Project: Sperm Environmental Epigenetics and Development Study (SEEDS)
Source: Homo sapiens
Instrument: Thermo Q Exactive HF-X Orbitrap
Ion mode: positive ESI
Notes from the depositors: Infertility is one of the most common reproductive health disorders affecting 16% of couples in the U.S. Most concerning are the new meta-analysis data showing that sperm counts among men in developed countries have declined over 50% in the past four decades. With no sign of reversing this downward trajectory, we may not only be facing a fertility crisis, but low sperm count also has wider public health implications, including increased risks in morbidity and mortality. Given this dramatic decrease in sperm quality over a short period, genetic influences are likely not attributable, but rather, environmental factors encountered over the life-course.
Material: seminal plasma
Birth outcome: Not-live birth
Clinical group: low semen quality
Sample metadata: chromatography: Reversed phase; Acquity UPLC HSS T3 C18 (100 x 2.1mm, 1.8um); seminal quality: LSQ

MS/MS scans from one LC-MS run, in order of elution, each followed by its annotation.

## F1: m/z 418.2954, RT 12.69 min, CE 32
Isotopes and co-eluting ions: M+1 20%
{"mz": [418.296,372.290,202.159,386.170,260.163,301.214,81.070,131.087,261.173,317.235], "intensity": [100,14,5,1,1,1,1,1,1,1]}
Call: Composition C25H40NO4+; not identified further. Confidence 0.98.
Peaks:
  418.296 = precursor
  372.290 = C24H38NO2+ (loss of CH2O2)
  202.159 = C14H20N+
  81.070 = C6H9+

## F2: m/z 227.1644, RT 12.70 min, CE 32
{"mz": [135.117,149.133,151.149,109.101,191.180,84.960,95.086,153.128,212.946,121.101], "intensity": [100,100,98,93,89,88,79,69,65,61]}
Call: C13H23O3+; most likely C13H22O3 as [M+H]+. No structure assigned. Confidence 0.90.
Peaks:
  153.128 = C10H17O+ (loss of C3H6O2)
  151.149 = C11H19+ (loss of C2H4O3)
  149.133 = C11H17+ (loss of C2H6O3)
  135.117 = C10H15+ (loss of C3H8O3)
  121.101 = C9H13+
  109.101 = C8H13+
  95.086 = C7H11+

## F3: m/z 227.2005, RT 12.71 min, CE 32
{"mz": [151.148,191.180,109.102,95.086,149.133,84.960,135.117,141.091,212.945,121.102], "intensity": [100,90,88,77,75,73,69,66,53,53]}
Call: C14H27O2+; most likely C14H26O2 as [M+H]+. No structure assigned. Confidence 0.91.
Peaks:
  191.180 = C14H23+ (loss of 2 H2O)
  151.148 = C11H19+ (loss of C3H8O2)
  149.133 = C11H17+ (loss of C3H10O2)
  141.091 = C8H13O2+ (loss of C6H14)
  121.102 = C9H13+
  109.102 = C8H13+
  95.086 = C7H11+

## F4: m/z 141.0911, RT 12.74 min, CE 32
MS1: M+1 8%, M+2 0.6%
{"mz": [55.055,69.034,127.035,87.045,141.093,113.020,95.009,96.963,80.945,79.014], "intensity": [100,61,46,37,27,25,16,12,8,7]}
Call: Composition C8H13O2+; not identified further. Confidence 1.00.
Peaks:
  141.093 = precursor
  87.045 = C4H7O2+ (loss of C4H6)
  69.034 = C4H5O+ (loss of C4H8O)
  55.055 = C4H7+ (loss of C4H6O2)

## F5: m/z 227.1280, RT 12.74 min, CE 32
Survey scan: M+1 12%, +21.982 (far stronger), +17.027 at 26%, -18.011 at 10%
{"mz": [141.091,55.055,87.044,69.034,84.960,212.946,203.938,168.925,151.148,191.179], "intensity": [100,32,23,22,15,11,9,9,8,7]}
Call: C12H19O4+; most likely C12H18O4 as [M+H]+. No structure assigned. Confidence 0.92.
Peaks:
  141.091 = C8H13O2+ (loss of C4H6O2)
  87.044 = C4H7O2+
  69.034 = C4H5O+
  55.055 = C4H7+
Ranked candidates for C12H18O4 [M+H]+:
  34% 1,3-Butyleneglycol dimethacrylate, C=C(C)C(=O)OCCC(C)OC(=O)C(=C)C
  27% Butane-1,4-diyl bis(2-methylprop-2-enoate), C=C(C)C(=O)OCCCCOC(=O)C(=C)C
  6% 4-but-3-enoyloxybutyl but-3-enoate, C=CCC(=O)OCCCCOC(=O)CC=C
  5% [3-[(E)-but-2-enoyl]oxy-2-methylpropyl] (E)-but-2-enoate, CC=CC(=O)OCC(C)COC(=O)C=CC
  28% something else

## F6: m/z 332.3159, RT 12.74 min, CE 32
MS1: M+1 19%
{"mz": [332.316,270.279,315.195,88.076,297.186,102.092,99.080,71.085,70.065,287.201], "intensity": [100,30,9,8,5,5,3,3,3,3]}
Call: Composition C19H42NO3+; not identified further. Confidence 0.97.
Peaks:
  332.316 = precursor
  270.279 = C17H36NO+ (loss of C2H6O2)
  99.080 = C6H11O+
  71.085 = C5H11+

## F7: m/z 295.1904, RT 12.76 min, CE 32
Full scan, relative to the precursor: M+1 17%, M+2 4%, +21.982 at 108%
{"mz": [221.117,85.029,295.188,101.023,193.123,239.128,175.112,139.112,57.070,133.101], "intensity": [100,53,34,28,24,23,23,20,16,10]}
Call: C17H27O4+; most likely C17H26O4 as [M+H]+. No structure assigned. Confidence 0.88.
Peaks:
  295.188 = precursor
  239.128 = C13H19O4+ (loss of C4H8)
  221.117 = C13H17O3+ (loss of C4H10O)
  193.123 = C12H17O2+
  175.112 = C12H15O+
  139.112 = C9H15O+
  133.101 = C10H13+
  101.023 = C4H5O3+
  85.029 = C4H5O2+
  57.070 = C4H9+

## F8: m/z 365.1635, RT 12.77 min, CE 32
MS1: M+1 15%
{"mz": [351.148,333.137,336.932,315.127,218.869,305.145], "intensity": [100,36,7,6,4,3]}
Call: No annotation.

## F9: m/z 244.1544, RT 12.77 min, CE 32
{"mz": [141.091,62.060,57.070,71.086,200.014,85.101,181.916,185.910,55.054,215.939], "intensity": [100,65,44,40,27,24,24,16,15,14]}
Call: Composition C12H22NO4+; not identified further. Confidence 0.95.
Peaks:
  141.091 = C8H13O2+
  85.101 = C6H13+
  71.086 = C5H11+
  57.070 = C4H9+
  55.054 = C4H7+

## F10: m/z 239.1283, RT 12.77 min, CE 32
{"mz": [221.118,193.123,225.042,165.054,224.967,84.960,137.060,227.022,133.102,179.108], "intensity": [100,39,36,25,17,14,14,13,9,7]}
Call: C13H19O4+; most likely C13H18O4 as [M+H]+. No structure assigned. Confidence 0.90.
Peaks:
  221.118 = C13H17O3+ (loss of H2O)
  193.123 = C12H17O2+ (loss of CH2O2)
  165.054 = C9H9O3+ (loss of C4H10O)
  137.060 = C8H9O2+

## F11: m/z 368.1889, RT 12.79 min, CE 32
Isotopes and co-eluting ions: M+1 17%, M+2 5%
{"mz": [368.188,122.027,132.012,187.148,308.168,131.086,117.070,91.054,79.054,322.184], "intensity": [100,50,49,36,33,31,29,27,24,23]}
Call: C19H30NO4S+; most likely C19H29NO4S as [M+H]+. No structure assigned. Confidence 0.80.
Peaks:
  368.188 = precursor
  322.184 = C18H28NO2S+ (loss of CH2O2)
  308.168 = C17H26NO2S+ (loss of C2H4O2)
  187.148 = C14H19+
  132.012 = C4H6NO2S+
  131.086 = C10H11+
  122.027 = C3H8NO2S+
  117.070 = C9H9+
  91.054 = C7H7+
  79.054 = C6H7+

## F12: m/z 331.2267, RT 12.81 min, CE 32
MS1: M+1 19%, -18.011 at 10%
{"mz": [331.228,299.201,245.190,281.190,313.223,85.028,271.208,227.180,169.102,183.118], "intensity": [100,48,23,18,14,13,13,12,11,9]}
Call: Composition C21H31O3+; not identified further. Confidence 1.00.
Peaks:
  331.228 = precursor
  299.201 = C20H27O2+ (loss of CH4O)
  281.190 = C20H25O+ (loss of CH6O2)
  245.190 = C17H25O+ (loss of C4H6O2)
  227.180 = C17H23+
  183.118 = C14H15+
  169.102 = C13H13+
  85.028 = C4H5O2+

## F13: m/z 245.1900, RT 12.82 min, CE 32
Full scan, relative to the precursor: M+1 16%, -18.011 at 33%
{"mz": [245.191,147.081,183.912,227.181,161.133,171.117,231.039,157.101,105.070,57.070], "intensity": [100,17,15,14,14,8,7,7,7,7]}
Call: Composition C17H25O+; not identified further. Confidence 0.99.
Peaks:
  245.191 = precursor
  171.117 = C13H15+ (loss of C4H10O)
  161.133 = C12H17+ (loss of C5H8O)
  157.101 = C12H13+ (loss of C5H12O)
  147.081 = C10H11O+ (loss of C7H14)
  105.070 = C8H9+
  57.070 = C4H9+

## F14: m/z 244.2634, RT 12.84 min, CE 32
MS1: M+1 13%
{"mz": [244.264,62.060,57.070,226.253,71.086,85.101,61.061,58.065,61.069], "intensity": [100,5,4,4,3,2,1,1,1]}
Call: C15H34NO+; most likely C15H33NO as [M+H]+. No structure assigned. Confidence 0.95.
Peaks:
  244.264 = precursor
  226.253 = C15H32N+ (loss of H2O)
  85.101 = C6H13+
  71.086 = C5H11+
  62.060 = C2H8NO+
  58.065 = C3H8N+
  57.070 = C4H9+
Ranked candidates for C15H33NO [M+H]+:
  15% 2-(tridecan-2-ylamino)ethanol, CCCCCCCCCCCC(C)NCCO
  85% something else

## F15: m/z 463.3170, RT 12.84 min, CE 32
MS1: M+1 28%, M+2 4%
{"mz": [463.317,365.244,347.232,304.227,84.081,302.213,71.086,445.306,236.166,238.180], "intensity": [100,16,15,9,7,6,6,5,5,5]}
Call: Best ion formula, uncertain: C26H43N2O5+. Confidence 0.56.
Peaks:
  463.317 = precursor
  445.306 = C26H41N2O4+ (loss of H2O)
  365.244 = C20H33N2O4+ (loss of C6H10O)
  347.232 = C20H31N2O3+
  304.227 = C19H30NO2+
  238.180 = C14H24NO2+
  236.166 = C14H22NO2+
  84.081 = C5H10N+
  71.086 = C5H11+

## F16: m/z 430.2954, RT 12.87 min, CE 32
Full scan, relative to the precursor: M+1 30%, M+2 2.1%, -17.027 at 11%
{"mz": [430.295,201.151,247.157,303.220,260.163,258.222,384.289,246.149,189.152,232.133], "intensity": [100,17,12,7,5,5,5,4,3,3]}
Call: Composition C26H40NO4+; not identified further. Confidence 0.95.
Peaks:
  430.295 = precursor
  384.289 = C25H38NO2+ (loss of CH2O2)
  303.220 = C19H29NO2+•
  258.222 = C18H28N+
  247.157 = C15H21NO2+•
  246.149 = C15H20NO2+
  232.133 = C14H18NO2+
  201.151 = C14H19N+•
  189.152 = C13H19N+•

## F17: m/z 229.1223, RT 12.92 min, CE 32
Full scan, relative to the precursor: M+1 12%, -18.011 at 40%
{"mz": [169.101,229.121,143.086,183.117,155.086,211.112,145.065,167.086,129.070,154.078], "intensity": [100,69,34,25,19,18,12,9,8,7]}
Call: Composition C15H17O2+; not identified further. Confidence 1.00.
Peaks:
  229.121 = precursor
  211.112 = C15H15O+ (loss of H2O)
  183.117 = C14H15+ (loss of CH2O2)
  169.101 = C13H13+ (loss of C2H4O2)
  167.086 = C13H11+ (loss of C2H6O2)
  155.086 = C12H11+ (loss of C3H6O2)
  145.065 = C10H9O+ (loss of C5H8O)
  143.086 = C11H11+ (loss of C4H6O2)
  129.070 = C10H9+

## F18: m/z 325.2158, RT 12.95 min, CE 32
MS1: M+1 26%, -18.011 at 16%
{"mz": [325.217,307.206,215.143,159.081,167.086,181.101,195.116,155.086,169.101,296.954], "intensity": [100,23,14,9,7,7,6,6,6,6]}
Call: Composition C22H29O2+; not identified further. Confidence 1.00.
Peaks:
  325.217 = precursor
  307.206 = C22H27O+ (loss of H2O)
  215.143 = C15H19O+
  181.101 = C14H13+
  169.101 = C13H13+
  167.086 = C13H11+
  159.081 = C11H11O+
  155.086 = C12H11+

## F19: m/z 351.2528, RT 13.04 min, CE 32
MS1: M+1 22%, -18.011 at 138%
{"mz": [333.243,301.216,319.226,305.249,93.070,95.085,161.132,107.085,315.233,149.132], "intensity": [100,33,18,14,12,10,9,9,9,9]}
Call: Composition C21H35O4+; not identified further. Confidence 1.00.
Peaks:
  333.243 = C21H33O3+ (loss of H2O)
  319.226 = C20H31O3+ (loss of CH4O)
  315.233 = C21H31O2+ (loss of 2 H2O)
  305.249 = C20H33O2+ (loss of CH2O2)
  301.216 = C20H29O2+ (loss of CH6O2)
  161.132 = C12H17+
  149.132 = C11H17+
  107.085 = C8H11+
  95.085 = C7H11+
  93.070 = C7H9+

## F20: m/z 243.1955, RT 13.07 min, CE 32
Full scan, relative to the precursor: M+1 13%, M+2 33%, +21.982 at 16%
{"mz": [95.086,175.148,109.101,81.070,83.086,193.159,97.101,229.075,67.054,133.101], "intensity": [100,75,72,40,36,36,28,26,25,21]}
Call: Composition C14H27O3+; not identified further. Confidence 0.99.
Peaks:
  193.159 = C13H21O+ (loss of CH6O2)
  175.148 = C13H19+ (loss of CH8O3)
  133.101 = C10H13+
  109.101 = C8H13+
  97.101 = C7H13+
  95.086 = C7H11+
  83.086 = C6H11+
  81.070 = C6H9+
  67.054 = C5H7+

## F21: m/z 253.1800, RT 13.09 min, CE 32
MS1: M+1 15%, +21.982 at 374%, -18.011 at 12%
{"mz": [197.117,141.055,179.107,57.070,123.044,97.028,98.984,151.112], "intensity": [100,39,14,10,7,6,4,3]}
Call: C15H25O3+; most likely C15H24O3 as [M+H]+. No structure assigned. Confidence 0.94.
Peaks:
  197.117 = C11H17O3+ (loss of C4H8)
  179.107 = C11H15O2+ (loss of C4H10O)
  141.055 = C7H9O3+
  123.044 = C7H7O2+
  97.028 = C5H5O2+
  57.070 = C4H9+
Ranked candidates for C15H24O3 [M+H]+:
  9% 5,7-ditert-butyl-8-oxabicyclo[3.2.1]octane-3,6-dione, CC(C)(C)C1C(=O)C2(C(C)(C)C)CC(=O)CC1O2
  4% CC(C)(C)CC(=O)C=CC=CC(=O)OC(C)(C)C (in silico)
  87% something else

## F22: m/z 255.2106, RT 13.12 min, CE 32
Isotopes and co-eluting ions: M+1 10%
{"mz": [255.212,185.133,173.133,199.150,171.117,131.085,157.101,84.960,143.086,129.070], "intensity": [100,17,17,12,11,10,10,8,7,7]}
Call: Composition C19H27+; not identified further. Confidence 1.00.
Peaks:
  255.212 = precursor
  185.133 = C14H17+ (loss of C5H10)
  173.133 = C13H17+ (loss of C6H10)
  171.117 = C13H15+ (loss of C6H12)
  157.101 = C12H13+ (loss of C7H14)
  143.086 = C11H11+
  131.085 = C10H11+
  129.070 = C10H9+

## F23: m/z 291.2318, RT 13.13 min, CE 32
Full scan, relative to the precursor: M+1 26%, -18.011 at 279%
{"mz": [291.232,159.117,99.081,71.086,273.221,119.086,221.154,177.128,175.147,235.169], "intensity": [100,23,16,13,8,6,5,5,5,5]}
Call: Composition C19H31O2+; not identified further. Confidence 1.00.
Peaks:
  291.232 = precursor
  273.221 = C19H29O+ (loss of H2O)
  235.169 = C15H23O2+ (loss of C4H8)
  221.154 = C14H21O2+ (loss of C5H10)
  177.128 = C12H17O+
  175.147 = C13H19+
  159.117 = C12H15+
  119.086 = C9H11+
  99.081 = C6H11O+
  71.086 = C5H11+

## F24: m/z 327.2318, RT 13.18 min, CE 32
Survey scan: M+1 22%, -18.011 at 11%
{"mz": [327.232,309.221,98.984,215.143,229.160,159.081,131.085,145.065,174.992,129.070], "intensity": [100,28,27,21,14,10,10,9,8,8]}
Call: Composition C22H31O2+; not identified further. Confidence 1.00.
Peaks:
  327.232 = precursor
  309.221 = C22H29O+ (loss of H2O)
  229.160 = C16H21O+ (loss of C6H10O)
  215.143 = C15H19O+
  159.081 = C11H11O+
  145.065 = C10H9O+
  131.085 = C10H11+
  129.070 = C10H9+
Ranked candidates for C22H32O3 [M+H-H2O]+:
  11% 1a,1b-dihomo-15-deoxy-delta-12,14-pgj2, CCCCCC=CC=C1C(=O)C=CC1CC=CCCCCCC(=O)O
  3% CCCCCC=CC=C1C=CC(=O)C1CC=CCCCCCC(=O)O (in silico)
  86% something else

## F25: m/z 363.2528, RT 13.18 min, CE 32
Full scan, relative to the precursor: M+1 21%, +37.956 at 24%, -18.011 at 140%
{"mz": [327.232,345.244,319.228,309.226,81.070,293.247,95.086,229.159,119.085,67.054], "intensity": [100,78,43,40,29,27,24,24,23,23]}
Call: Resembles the [M+H-H2O]+ spectrum of Prostaglandin E2 (CCCCCC(O)C=CC1C(O)CC(=O)C1CC=CCCCC(=O)O, m/z 335.2217); the precursor differs by +C2H4. Ion formula C22H35O4+. The link is tentative.
Peaks:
  345.244 = C22H33O3+ (loss of H2O)
  327.232 = C22H31O2+ (loss of 2 H2O)
  319.228 = C20H31O3+ (loss of C2H4O)
  293.247 = C19H33O2+ (loss of C3H2O2)
  229.159 = C16H21O+
  119.085 = C9H11+
  95.086 = C7H11+
  81.070 = C6H9+
  67.054 = C5H7+

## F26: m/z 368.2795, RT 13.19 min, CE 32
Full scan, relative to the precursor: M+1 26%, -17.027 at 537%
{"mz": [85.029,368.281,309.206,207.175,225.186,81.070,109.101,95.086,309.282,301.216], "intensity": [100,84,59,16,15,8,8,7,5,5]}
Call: [M+H]+ of CAR 14:2, C21H37NO4 (rule-based lipid annotation).
Peaks:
  368.281 = precursor
  309.206 = C18H29O4+ (loss of C3H9N)
  301.216 = C20H29O2+ (loss of CH9NO2)
  225.186 = C14H25O2+
  207.175 = C14H23O+
  109.101 = C8H13+
  95.086 = C7H11+
  85.029 = C4H5O2+
  81.070 = C6H9+

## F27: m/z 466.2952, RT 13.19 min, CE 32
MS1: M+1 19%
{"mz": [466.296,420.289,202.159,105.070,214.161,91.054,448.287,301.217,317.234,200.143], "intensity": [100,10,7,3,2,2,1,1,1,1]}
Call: Composition C29H40NO4+; not identified further. Confidence 0.99.
Peaks:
  466.296 = precursor
  448.287 = C29H38NO3+ (loss of H2O)
  420.289 = C28H38NO2+ (loss of CH2O2)
  317.234 = C20H31NO2+•
  301.217 = C20H29O2+
  202.159 = C14H20N+
  200.143 = C14H18N+
  105.070 = C8H9+
  91.054 = C7H7+

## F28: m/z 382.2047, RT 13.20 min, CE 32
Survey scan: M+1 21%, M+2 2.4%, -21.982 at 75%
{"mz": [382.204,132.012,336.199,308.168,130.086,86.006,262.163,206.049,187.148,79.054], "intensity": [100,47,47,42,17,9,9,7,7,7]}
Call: Composition C20H32NO4S+; not identified further. Confidence 0.93.
Peaks:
  382.204 = precursor
  336.199 = C19H30NO2S+ (loss of CH2O2)
  308.168 = C17H26NO2S+ (loss of C3H6O2)
  262.163 = C16H24NS+
  206.049 = C7H12NO4S+
  187.148 = C14H19+
  132.012 = C4H6NO2S+
  130.086 = C6H12NO2+
  86.006 = C3H4NS+
  79.054 = C6H7+

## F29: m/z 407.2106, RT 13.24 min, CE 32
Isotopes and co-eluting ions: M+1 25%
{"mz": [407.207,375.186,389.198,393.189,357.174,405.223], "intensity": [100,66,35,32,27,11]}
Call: Not annotated.

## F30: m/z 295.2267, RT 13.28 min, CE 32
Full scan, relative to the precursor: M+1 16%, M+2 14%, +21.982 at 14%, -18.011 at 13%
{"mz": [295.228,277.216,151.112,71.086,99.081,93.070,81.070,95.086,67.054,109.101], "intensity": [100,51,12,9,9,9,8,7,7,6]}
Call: Composition C18H31O3+; not identified further. Class: Fatty Acyls. Confidence 1.00.
Peaks:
  295.228 = precursor
  277.216 = C18H29O2+ (loss of H2O)
  151.112 = C10H15O+
  109.101 = C8H13+
  99.081 = C6H11O+
  95.086 = C7H11+
  93.070 = C7H9+
  81.070 = C6H9+
  71.086 = C5H11+
  67.054 = C5H7+

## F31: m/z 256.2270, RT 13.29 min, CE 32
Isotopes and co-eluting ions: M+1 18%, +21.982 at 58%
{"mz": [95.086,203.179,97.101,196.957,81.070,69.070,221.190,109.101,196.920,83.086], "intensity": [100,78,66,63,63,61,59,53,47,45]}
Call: Composition C15H30NO2+; not identified further. Confidence 0.99.
Peaks:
  221.190 = C15H25O+ (loss of H2O + NH3)
  203.179 = C15H23+ (loss of 2 H2O + NH3)
  109.101 = C8H13+
  97.101 = C7H13+
  95.086 = C7H11+
  83.086 = C6H11+
  81.070 = C6H9+
  69.070 = C5H9+

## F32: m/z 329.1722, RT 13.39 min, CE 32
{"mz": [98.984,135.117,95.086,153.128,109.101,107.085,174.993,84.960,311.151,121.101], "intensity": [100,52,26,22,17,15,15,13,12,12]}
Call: Composition C18H26NaO4+; not identified further. Another ion of the same compound would help confirm this. Confidence 0.96.
Peaks:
  153.128 = C10H17O+
  135.117 = C10H15+
  121.101 = C9H13+
  109.101 = C8H13+
  107.085 = C8H11+
  95.086 = C7H11+

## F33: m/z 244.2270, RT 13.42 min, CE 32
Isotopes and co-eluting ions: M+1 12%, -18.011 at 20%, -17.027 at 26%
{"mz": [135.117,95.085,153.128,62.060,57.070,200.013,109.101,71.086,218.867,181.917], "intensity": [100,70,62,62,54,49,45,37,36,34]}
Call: Fragments are those of a N-acylethanolamine. Mass fits NAE 12:0, C14H29NO2, as [M+H]+.
Peaks:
  109.101 = C8H13+
  95.085 = C7H11+
  71.086 = C5H11+
  62.060 = C2H8NO+
  57.070 = C4H9+

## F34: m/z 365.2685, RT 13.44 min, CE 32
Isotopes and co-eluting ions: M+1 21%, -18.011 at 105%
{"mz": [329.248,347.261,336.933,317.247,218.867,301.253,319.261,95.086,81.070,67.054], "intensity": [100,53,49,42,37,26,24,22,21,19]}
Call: Composition C22H37O4+; not identified further. Confidence 1.00.
Peaks:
  329.248 = C22H33O2+ (loss of 2 H2O)
  317.247 = C21H33O2+ (loss of CH4O2)
  301.253 = C21H33O+ (loss of CH2O2 + H2O)
  95.086 = C7H11+
  81.070 = C6H9+
  67.054 = C5H7+

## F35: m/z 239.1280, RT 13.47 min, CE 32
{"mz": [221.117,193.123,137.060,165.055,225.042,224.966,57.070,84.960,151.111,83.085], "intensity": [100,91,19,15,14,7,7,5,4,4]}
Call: C13H19O4+; most likely C13H18O4 as [M+H]+. No structure assigned. Confidence 0.96.
Peaks:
  221.117 = C13H17O3+ (loss of H2O)
  193.123 = C12H17O2+ (loss of CH2O2)
  165.055 = C9H9O3+ (loss of C4H10O)
  151.111 = C10H15O+ (loss of C3H4O3)
  137.060 = C8H9O2+
  57.070 = C4H9+

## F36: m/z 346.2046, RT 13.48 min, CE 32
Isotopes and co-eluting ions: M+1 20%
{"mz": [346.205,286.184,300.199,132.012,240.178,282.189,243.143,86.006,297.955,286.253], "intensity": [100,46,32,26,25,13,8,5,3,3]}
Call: C17H32NO4S+; most likely C17H31NO4S as [M+H]+. No structure assigned. Confidence 0.87.
Peaks:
  346.205 = precursor
  300.199 = C16H30NO2S+ (loss of CH2O2)
  286.184 = C15H28NO2S+ (loss of C2H4O2)
  282.189 = C16H28NOS+ (loss of CH2O2 + H2O)
  240.178 = C14H26NS+
  132.012 = C4H6NO2S+
  86.006 = C3H4NS+

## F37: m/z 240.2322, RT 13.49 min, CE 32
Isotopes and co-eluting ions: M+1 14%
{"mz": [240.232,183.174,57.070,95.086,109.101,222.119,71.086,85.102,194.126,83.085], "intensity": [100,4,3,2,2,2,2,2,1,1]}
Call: Composition C15H30NO+; not identified further. Confidence 1.00.
Peaks:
  240.232 = precursor
  183.174 = C12H23O+ (loss of C3H7N)
  109.101 = C8H13+
  95.086 = C7H11+
  85.102 = C6H13+
  83.085 = C6H11+
  71.086 = C5H11+
  57.070 = C4H9+
Ranked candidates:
  15% Lauric isopropanolamide, CCCCCCCCCCCC(=O)NCC(C)O as [M+H-H2O]+
  4% N-cyclopropyldodecanamide, CCCCCCCCCCCC(=O)NC1CC1 as [M+H]+
  4% N-(3-hydroxypropyl)dodecanamide, CCCCCCCCCCCC(=O)NCCCO as [M+H-H2O]+
  77% something else

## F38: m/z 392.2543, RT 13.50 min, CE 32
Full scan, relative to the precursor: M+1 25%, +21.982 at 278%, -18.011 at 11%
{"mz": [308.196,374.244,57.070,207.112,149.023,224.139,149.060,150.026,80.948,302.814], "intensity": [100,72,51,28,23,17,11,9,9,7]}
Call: C21H34N3O4+; most likely C21H33N3O4 as [M+H]+. No structure assigned. Confidence 0.74.
Peaks:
  374.244 = C21H32N3O3+ (loss of H2O)
  308.196 = C16H26N3O3+ (loss of C5H8O)
  224.139 = C11H18N3O2+
  149.060 = C9H9O2+
  149.023 = C8H5O3+
  57.070 = C4H9+
Ranked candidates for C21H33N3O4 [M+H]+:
  19% CC(C)(C)C(=O)Nc1cc(NC(=O)C(C)(C)C)c(O)c(NC(=O)C(C)(C)C)c1 (in silico)
  81% something else
